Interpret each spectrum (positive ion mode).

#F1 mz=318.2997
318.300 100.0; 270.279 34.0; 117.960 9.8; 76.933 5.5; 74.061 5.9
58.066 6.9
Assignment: The ion is C18H40NO3+. Confidence 0.96. Observed at 343 s.
Possible structures (probability): N,N-bis(2-hydroxyethyl)tetradecan-1-amine oxide, CCCCCCCCCCCCCC[N+]([O-])(CCO)CCO as [M+H]+, p=0.17; CCCCCCCCCCCCCC[N+](CO)(CO)CCO as [M]+ (in silico), p=0.05; other, p=0.78

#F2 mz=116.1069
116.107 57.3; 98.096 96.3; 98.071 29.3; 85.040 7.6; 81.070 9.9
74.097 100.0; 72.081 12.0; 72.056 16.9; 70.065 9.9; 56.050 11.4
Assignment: The ion is C6H14NO+. Confidence 1.00. Observed at 704 s.

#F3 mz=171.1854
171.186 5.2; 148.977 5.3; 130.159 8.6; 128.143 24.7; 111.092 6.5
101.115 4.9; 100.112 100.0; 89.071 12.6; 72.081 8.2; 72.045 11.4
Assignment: The ion is C10H23N2+. Confidence 0.98. Observed at 707 s.

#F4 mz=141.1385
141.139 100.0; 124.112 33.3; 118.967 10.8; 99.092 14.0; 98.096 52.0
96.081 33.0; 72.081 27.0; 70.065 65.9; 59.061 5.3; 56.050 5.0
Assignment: The ion is C8H17N2+. Confidence 0.99. Observed at 706 s.

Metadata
Acquired on: Q Exactive
Run type: blank
Project: ABX 3D Mouse Plates 22-28
Accession: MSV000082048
